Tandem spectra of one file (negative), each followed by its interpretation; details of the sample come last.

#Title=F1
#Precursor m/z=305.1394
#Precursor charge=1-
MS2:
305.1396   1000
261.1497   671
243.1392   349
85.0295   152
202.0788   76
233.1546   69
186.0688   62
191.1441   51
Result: Composition C17H21O5-; not identified further.
Peak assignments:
85.0295 = C4H5O2-
191.1441 = C13H19O- (C4H2O4 lost)
233.1546 = C15H21O2- (C2O3 lost)
243.1392 = C16H19O2- (CH2O3 lost)
261.1497 = C16H21O3- (CO2 lost)
305.1396 = C17H21O5- (precursor)

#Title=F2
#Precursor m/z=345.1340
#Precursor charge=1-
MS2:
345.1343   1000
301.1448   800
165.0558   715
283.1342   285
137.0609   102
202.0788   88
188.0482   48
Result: Likely formula C19H22O6 ([M-H]-, ion C19H21O6-).
Peak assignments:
137.0609 = C8H9O2-
165.0558 = C9H9O3- (C10H12O3 lost)
283.1342 = C18H19O3- (CH2O3 lost)
301.1448 = C18H21O4- (CO2 lost)
345.1343 = C19H21O6- (precursor)

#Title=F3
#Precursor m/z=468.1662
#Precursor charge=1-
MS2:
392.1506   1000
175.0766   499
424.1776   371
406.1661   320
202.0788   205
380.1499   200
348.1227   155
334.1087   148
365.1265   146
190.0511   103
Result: Likely formula C25H27NO8 ([M-H]-, ion C25H26NO8-).
Peak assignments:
175.0766 = C11H11O2-
190.0511 = C10H8NO3-
334.1087 = C20H16NO4- (C5H10O4 lost)
365.1265 = C21H19NO5-•
380.1499 = C22H22NO5- (C3H4O3 lost)
392.1506 = C23H22NO5- (C2H4O3 lost)
406.1661 = C24H24NO5- (CH2O3 lost)
424.1776 = C24H26NO6- (CO2 lost)

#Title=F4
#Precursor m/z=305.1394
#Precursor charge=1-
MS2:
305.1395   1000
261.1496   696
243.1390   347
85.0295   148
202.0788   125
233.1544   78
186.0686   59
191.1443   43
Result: Composition C17H21O5-; not identified further.
Peak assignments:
85.0295 = C4H5O2-
191.1443 = C13H19O- (C4H2O4 lost)
233.1544 = C15H21O2- (C2O3 lost)
243.1390 = C16H19O2- (CH2O3 lost)
261.1496 = C16H21O3- (CO2 lost)
305.1395 = C17H21O5- (precursor)

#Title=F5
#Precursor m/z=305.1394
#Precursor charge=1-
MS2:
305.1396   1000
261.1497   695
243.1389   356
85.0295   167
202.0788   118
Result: Likely formula C17H22O5 ([M-H]-, ion C17H21O5-).
Structure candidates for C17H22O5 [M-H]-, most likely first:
Tenulin, CC1CC2OC(=O)C3(C)C2C(OC3(C)O)C2(C)C(=O)C=CC12: 0.33
C=C1OC(=O)C2=C1CC(=CC)C(O)CC(=O)C(O)C2CCC: 0.05
other: 0.62
Peak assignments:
85.0295 = C4H5O2-
243.1389 = C16H19O2- (CH2O3 lost)
261.1497 = C16H21O3- (CO2 lost)
305.1396 = C17H21O5- (precursor)

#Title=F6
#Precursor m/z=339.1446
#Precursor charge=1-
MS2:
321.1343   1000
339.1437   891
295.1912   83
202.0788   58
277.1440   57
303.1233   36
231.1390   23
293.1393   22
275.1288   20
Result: Likely formula C17H24O7 ([M-H]-, ion C17H23O7-).
Structure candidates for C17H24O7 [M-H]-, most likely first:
CC(O)CCCCCC1Cc2cc(O)c(C(=O)O)c(O)c2C(O)O1: 0.30
O=C(O)c1c(O)cc2c(c1O)C(O)OC(CCCCCCCO)C2: 0.03
other: 0.67
Peak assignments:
277.1440 = C16H21O4- (CH2O3 lost)
321.1343 = C17H21O6- (H2O lost)
339.1437 = C17H23O7- (precursor)

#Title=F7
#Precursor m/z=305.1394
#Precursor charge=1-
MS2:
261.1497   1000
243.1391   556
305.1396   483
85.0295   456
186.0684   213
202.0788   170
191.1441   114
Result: Composition C17H21O5-; not identified further.
Peak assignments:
85.0295 = C4H5O2-
186.0684 = C12H10O2-•
191.1441 = C13H19O- (C4H2O4 lost)
243.1391 = C16H19O2- (CH2O3 lost)
261.1497 = C16H21O3- (CO2 lost)
305.1396 = C17H21O5- (precursor)

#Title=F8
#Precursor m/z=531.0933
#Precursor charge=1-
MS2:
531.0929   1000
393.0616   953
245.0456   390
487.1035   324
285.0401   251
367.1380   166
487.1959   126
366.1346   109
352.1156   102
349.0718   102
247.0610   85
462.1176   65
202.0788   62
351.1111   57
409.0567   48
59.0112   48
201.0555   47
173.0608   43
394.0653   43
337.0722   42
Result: Composition C28H19O11-; not identified further.
Peak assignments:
173.0608 = C11H9O2-
201.0555 = C12H9O3-
245.0456 = C13H9O5-
247.0610 = C13H11O5-
285.0401 = C15H9O6-
337.0722 = C19H13O6- (C9H6O5 lost)
349.0718 = C20H13O6- (C8H6O5 lost)
393.0616 = C21H13O8- (C7H6O3 lost)
409.0567 = C21H13O9- (C7H6O2 lost)
487.1035 = C27H19O9- (CO2 lost)
531.0929 = C28H19O11- (precursor)
